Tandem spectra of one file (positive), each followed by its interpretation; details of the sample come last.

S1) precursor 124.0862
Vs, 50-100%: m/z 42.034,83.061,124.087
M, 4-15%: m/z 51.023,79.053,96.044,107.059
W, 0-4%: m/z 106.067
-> The ion is C6H10N3+. Possibly formed in the source.
Peaks:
42.034 C2H4N+ loss of C4H6N2
51.023 C4H3+ loss of C2H7N3
83.061 C4H7N2+ loss of C2H3N
107.059 C6H7N2+ loss of NH3
124.087 C6H10N3+ (precursor)

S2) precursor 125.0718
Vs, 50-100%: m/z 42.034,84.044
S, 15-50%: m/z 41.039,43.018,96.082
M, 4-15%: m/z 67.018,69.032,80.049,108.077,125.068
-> The ion is C6H9N2O+.
Peaks:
41.039 C3H5+ loss of C3H4N2O
42.034 C2H4N+ loss of C4H5NO
43.018 C2H3O+ loss of C4H6N2
67.018 C4H3O+ loss of C2H6N2
69.032 C4H5O+ loss of C2H4N2
80.049 C5H6N+ loss of CH3NO
84.044 C4H6NO+ loss of C2H3N

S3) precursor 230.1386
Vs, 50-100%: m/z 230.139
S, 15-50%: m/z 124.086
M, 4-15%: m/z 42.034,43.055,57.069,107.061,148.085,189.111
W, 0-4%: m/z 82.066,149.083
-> The ion is C12H16N5+.
Peaks:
42.034 C2H4N+ loss of C10H12N4
43.055 C3H7+ loss of C9H9N5
57.069 C4H9+ loss of C8H7N5
82.066 C5H8N+ loss of C7H8N4
107.061 C6H7N2+ loss of C6H9N3
124.086 C6H10N3+ loss of C6H6N2
148.085 C8H10N3+ loss of C4H6N2
149.083 C7H9N4+ loss of C5H7N
230.139 C12H16N5+ (precursor)

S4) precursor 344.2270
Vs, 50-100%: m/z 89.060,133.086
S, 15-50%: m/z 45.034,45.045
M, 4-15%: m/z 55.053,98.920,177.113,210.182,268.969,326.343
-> [M+NH4]+ of C14H30O8: heptaethylene glycol, OCCOCCOCCOCCOCCOCCOCCO. Class: Organooxygen compounds.
Ranked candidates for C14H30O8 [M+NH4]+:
heptaethylene glycol, OCCOCCOCCOCCOCCOCCOCCO 0.95
none of these 0.05
Peaks:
45.034 C2H5O+
55.053 C4H7+
89.060 C4H9O2+ from *CCOCCO
133.086 C6H13O3+ from *CCOCCOCCO
177.113 C8H17O4+ from *CCOCCOCCOCCO

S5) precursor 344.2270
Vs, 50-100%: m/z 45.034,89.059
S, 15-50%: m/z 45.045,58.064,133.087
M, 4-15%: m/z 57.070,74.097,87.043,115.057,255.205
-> [M+NH4]+ of C14H30O8: heptaethylene glycol, OCCOCCOCCOCCOCCOCCOCCO. Class: Organooxygen compounds.
Ranked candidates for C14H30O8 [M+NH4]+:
heptaethylene glycol, OCCOCCOCCOCCOCCOCCOCCO 0.94
none of these 0.06
Peaks:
45.034 C2H5O+
57.070 C4H9+
87.043 C4H7O2+
89.059 C4H9O2+ from *CCOCCO
133.087 C6H13O3+ from *CCOCCOCCO

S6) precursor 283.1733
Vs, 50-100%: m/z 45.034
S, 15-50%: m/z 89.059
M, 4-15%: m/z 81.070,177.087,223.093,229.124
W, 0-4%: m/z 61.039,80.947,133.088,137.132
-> The ion is C12H27O7+. Class: Organooxygen compounds. Possibly formed in the source.
Peaks:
45.034 C2H5O+
81.070 C6H9+
89.059 C4H9O2+ loss of C8H18O5

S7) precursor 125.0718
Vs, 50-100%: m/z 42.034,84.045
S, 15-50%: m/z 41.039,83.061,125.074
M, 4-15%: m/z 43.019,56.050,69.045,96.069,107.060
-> The ion is C6H9N2O+.
Peaks:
41.039 C3H5+ loss of C3H4N2O
42.034 C2H4N+ loss of C4H5NO
43.019 C2H3O+ loss of C4H6N2
56.050 C3H6N+ loss of C3H3NO
69.045 C3H5N2+ loss of C3H4O
83.061 C4H7N2+ loss of C2H2O
84.045 C4H6NO+ loss of C2H3N
107.060 C6H7N2+ loss of H2O

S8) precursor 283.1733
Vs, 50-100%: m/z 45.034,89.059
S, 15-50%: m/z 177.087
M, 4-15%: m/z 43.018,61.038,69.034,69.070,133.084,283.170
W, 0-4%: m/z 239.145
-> [M+H]+ of C12H26O7: Hexaethylene glycol, OCCOCCOCCOCCOCCOCCO. Class: Organooxygen compounds.
Ranked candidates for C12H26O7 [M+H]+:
Hexaethylene glycol, OCCOCCOCCOCCOCCOCCO 0.94
none of these 0.06
Peaks:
43.018 C2H3O+
45.034 C2H5O+
69.034 C4H5O+
69.070 C5H9+
89.059 C4H9O2+ from *CCOCCO

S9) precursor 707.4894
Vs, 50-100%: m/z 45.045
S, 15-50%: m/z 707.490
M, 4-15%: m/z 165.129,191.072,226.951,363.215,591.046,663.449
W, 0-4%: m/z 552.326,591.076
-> No annotation.

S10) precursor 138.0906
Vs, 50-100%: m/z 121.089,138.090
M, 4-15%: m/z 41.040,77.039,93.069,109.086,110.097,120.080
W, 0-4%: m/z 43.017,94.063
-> Ion C8H12NO+, likely [M+H]+ of C8H11NO; structure open.
Ranked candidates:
2,4,6-Trimethylpyridine 1-oxide, Cc1cc(C)[n+]([O-])c(C)c1 as [M+H]+ 0.25
1-hydroxy-2,4,5-trimethylpyridin-1-ium, Cc1cc(C)[n+](O)cc1C as [M]+ 0.13
1-hydroxy-2,3,6-trimethylpyridin-1-ium, Cc1ccc(C)[n+](O)c1C as [M]+ 0.09
1-hydroxy-2,3,4-trimethylpyridin-1-ium, Cc1cc[n+](O)c(C)c1C as [M]+ 0.07
2,3,5-trimethyl-1-oxidopyridin-1-ium, Cc1cc(C)c(C)[n+]([O-])c1 as [M+H]+ 0.04
none of these 0.42
Peaks:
41.040 C3H5+ loss of C5H7NO
43.017 C2H3O+ loss of C6H9N
77.039 C6H5+ loss of C2H7NO
93.069 C7H9+ loss of CH3NO
94.063 C6H8N+ loss of C2H4O
110.097 C7H12N+ loss of CO
120.080 C8H10N+ loss of H2O
138.090 C8H12NO+ (precursor)

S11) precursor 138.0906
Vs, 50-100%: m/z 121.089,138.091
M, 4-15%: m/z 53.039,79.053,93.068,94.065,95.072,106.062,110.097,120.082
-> Ion C8H12NO+, likely [M+H]+ of C8H11NO; structure open.
Ranked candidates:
2,4,6-Trimethylpyridine 1-oxide, Cc1cc(C)[n+]([O-])c(C)c1 as [M+H]+ 0.25
1-hydroxy-2,4,5-trimethylpyridin-1-ium, Cc1cc(C)[n+](O)cc1C as [M]+ 0.13
1-hydroxy-2,3,6-trimethylpyridin-1-ium, Cc1ccc(C)[n+](O)c1C as [M]+ 0.09
1-hydroxy-2,3,4-trimethylpyridin-1-ium, Cc1cc[n+](O)c(C)c1C as [M]+ 0.07
2,3,5-trimethyl-1-oxidopyridin-1-ium, Cc1cc(C)c(C)[n+]([O-])c1 as [M+H]+ 0.04
none of these 0.42
Peaks:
53.039 C4H5+ loss of C4H7NO
79.053 C6H7+ loss of C2H5NO
93.068 C7H9+ loss of CH3NO
94.065 C6H8N+ loss of C2H4O
110.097 C7H12N+ loss of CO
138.091 C8H12NO+ (precursor)

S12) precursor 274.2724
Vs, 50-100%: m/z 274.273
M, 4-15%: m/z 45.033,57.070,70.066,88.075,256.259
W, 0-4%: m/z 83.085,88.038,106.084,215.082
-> Ion C16H36NO2+, likely [M+H]+ of C16H35NO2; structure open.
Ranked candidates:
Lauryldiethanolamine, CCCCCCCCCCCCN(CCO)CCO as [M+H]+ 0.39
Palmitic acid, CCCCCCCCCCCCCCCC(=O)O as [M+NH4]+ 0.05
none of these 0.56
Peaks:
45.033 C2H5O+
57.070 C4H9+
70.066 C4H8N+
83.085 C6H11+ loss of C10H25NO2
88.075 C4H10NO+ loss of C12H26O
274.273 C16H36NO2+ (precursor)

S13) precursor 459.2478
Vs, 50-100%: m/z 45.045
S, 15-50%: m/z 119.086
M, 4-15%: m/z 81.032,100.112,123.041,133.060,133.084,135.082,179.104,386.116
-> No confident match or formula.

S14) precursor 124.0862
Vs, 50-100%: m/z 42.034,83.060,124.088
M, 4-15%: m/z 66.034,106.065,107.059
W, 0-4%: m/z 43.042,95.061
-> The ion is C6H10N3+.
Peaks:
42.034 C2H4N+ loss of C4H6N2
66.034 C4H4N+ loss of C2H6N2
83.060 C4H7N2+ loss of C2H3N
107.059 C6H7N2+ loss of NH3
124.088 C6H10N3+ (precursor)

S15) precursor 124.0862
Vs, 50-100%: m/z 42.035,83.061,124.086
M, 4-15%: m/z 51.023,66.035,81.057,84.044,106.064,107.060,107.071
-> The ion is C6H10N3+. Possibly formed in the source.
Peaks:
42.035 C2H4N+ loss of C4H6N2
51.023 C4H3+ loss of C2H7N3
66.035 C4H4N+ loss of C2H6N2
83.061 C4H7N2+ loss of C2H3N
107.060 C6H7N2+ loss of NH3
124.086 C6H10N3+ (precursor)

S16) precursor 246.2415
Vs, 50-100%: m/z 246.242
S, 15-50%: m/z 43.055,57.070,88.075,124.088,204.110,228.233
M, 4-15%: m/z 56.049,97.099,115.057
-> The ion is C14H32NO2+. Class: Fatty Acyls.
Peaks:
43.055 C3H7+
57.070 C4H9+ loss of C10H23NO2
228.233 C14H30NO+ loss of H2O
246.242 C14H32NO2+ (precursor)

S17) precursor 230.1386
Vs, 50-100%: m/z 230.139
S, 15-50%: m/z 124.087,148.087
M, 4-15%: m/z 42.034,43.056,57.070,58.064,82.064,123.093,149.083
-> The ion is C12H16N5+. Class: Diazines.
Peaks:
42.034 C2H4N+ loss of C10H12N4
43.056 C3H7+ loss of C9H9N5
57.070 C4H9+ loss of C8H7N5
58.064 C3H8N+ loss of C9H8N4
82.064 C5H8N+ loss of C7H8N4
123.093 C7H11N2+ loss of C5H5N3
124.087 C6H10N3+ loss of C6H6N2
148.087 C8H10N3+ loss of C4H6N2
149.083 C7H9N4+ loss of C5H7N
230.139 C12H16N5+ (precursor)

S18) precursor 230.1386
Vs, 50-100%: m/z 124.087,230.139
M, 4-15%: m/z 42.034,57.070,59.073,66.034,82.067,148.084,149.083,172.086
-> The ion is C12H16N5+. Class: Diazines.
Peaks:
42.034 C2H4N+ loss of C10H12N4
57.070 C4H9+ loss of C8H7N5
66.034 C4H4N+ loss of C8H12N4
82.067 C5H8N+ loss of C7H8N4
124.087 C6H10N3+ loss of C6H6N2
149.083 C7H9N4+ loss of C5H7N
172.086 C10H10N3+ loss of C2H6N2
230.139 C12H16N5+ (precursor)

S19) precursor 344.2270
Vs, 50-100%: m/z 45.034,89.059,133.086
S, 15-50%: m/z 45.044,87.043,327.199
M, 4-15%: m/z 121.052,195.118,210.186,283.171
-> [M+NH4]+ of C14H30O8: heptaethylene glycol, OCCOCCOCCOCCOCCOCCOCCO.
Ranked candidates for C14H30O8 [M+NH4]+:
heptaethylene glycol, OCCOCCOCCOCCOCCOCCOCCO 0.95
none of these 0.05
Peaks:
45.034 C2H5O+
87.043 C4H7O2+
89.059 C4H9O2+ from *CCOCCO
133.086 C6H13O3+ from *CCOCCOCCO
210.186 C13H24NO+ loss of CH10O7
327.199 C14H31O8+ loss of NH3

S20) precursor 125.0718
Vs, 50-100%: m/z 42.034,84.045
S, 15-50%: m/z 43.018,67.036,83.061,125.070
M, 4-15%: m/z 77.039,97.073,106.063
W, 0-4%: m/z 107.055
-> The ion is C6H9N2O+.
Peaks:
42.034 C2H4N+ loss of C4H5NO
43.018 C2H3O+ loss of C4H6N2
83.061 C4H7N2+ loss of C2H2O
84.045 C4H6NO+ loss of C2H3N
125.070 C6H9N2O+ (precursor)

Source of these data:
Species: Homo sapiens
Instrument: 6545 Q-TOF LC/MS
Data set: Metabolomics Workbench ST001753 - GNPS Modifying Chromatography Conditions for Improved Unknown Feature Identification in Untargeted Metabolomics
Keywords: GNPS
